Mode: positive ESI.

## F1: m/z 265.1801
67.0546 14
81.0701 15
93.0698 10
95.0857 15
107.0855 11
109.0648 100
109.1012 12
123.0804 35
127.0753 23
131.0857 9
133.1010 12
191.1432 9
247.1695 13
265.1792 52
Ion formula C16H25O3+; adduct and structure open. Estimated probability 1.00. Observed at 297 s.

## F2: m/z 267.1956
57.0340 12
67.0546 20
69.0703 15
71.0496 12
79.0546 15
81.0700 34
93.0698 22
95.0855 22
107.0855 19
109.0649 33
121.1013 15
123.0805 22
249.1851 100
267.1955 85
Assigned ions: 249.1851 C16H25O2+, 123.0805 C8H11O+, 109.0649 C7H9O+, 81.0700 C6H9+. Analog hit: FA 18:2;O3 | [M+H-2H2O]+ | delta -26.0157 | -C2H2. Ion formula C16H27O3+. The scaffold is a hypothesis. Observed at 312 s.

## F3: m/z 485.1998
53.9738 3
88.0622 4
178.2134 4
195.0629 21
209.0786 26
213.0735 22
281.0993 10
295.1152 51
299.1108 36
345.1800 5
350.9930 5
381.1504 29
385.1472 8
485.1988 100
Ion C21H34NaO11+, likely [M+Na]+ of C21H34O11; structure open. Estimated probability 1.00. Observed at 295 s.
Candidates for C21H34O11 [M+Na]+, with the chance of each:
  COC(=O)CC(C)OC(=O)CC(C)OC(=O)CC(C)OC(=O)CC(C)OC(=O)CC(C)O (in silico), p=23%
  none of these, p=77%

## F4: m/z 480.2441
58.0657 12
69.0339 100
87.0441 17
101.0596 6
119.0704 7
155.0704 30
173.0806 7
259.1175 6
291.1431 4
Ion formula C21H38NO11+; adduct and structure open. Class: Carboxylic acids and derivatives. Estimated probability 0.99. Observed at 292 s.

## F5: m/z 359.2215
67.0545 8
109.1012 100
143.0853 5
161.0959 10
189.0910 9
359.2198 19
Ion formula C22H31O4+; adduct and structure open. Estimated probability 1.00. Observed at 302 s.

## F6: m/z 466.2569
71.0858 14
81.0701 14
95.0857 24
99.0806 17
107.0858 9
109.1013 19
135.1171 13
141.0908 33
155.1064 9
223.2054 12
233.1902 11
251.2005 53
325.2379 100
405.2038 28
Main product ions: 405.2038 C19H34O7P+, 325.2379 C19H33O4+, 251.2005 C16H27O2+, 141.0908 C8H13O2+, 109.1013 C8H13+, 95.0857 C7H11+. Ion formula C21H41NO8P+; adduct and structure open. Estimated probability 0.98. Observed at 283 s.

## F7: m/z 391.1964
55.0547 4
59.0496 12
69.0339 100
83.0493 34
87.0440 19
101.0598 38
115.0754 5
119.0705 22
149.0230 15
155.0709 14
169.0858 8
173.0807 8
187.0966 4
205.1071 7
Peaks explained: 101.0598 C5H9O2+, 69.0339 C4H5O+. Ion formula C18H31O9+; adduct and structure open. Estimated probability 0.97. Observed at 286 s.

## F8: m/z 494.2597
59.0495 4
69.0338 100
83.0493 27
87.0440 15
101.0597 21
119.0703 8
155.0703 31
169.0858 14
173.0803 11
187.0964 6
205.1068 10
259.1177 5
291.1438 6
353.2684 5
Fragment formulas: 155.0703 C8H11O3+, 101.0597 C5H9O2+, 83.0493 C5H7O+, 69.0338 C4H5O+. Ion C22H40NO11+, likely [M+NH4]+ of C22H36O11; structure open. Estimated probability 0.99. Observed at 313 s.

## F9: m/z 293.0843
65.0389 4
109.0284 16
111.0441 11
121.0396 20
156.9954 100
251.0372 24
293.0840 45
Best structure, with high confidence: 4-((4-Isopropoxyphenyl)sulfonyl)phenol, CC(C)Oc1ccc(S(=O)(=O)c2ccc(O)cc2)cc1 (C15H16O4S, [M+H]+). Estimated probability 0.91. Observed at 302 s.
Candidates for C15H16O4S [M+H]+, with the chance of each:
  4-((4-Isopropoxyphenyl)sulfonyl)phenol, CC(C)Oc1ccc(S(=O)(=O)c2ccc(O)cc2)cc1, p=91%
  none of these, p=9%

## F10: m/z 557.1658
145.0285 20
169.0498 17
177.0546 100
Fragment formulas: 177.0546 C10H9O3+, 169.0498 C8H9O4+, 145.0285 C9H5O2+. Ion formula C28H29O12+; adduct and structure open. Estimated probability 0.91. Observed at 290 s.

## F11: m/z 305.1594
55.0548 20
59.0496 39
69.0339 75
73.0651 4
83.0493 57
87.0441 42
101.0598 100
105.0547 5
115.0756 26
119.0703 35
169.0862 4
Ion C14H25O7+, likely [M+H]+ of C14H24O7; structure open. Estimated probability 0.82. Observed at 284 s.

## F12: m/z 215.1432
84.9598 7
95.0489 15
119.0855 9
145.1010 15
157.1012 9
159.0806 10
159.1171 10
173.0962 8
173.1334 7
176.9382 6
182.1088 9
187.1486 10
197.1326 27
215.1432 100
Ion formula C15H19O+; adduct and structure open. Estimated probability 1.00. Observed at 285 s.

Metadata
Source given for the study: environmental samples
Acquired on: Q Exactive
Sample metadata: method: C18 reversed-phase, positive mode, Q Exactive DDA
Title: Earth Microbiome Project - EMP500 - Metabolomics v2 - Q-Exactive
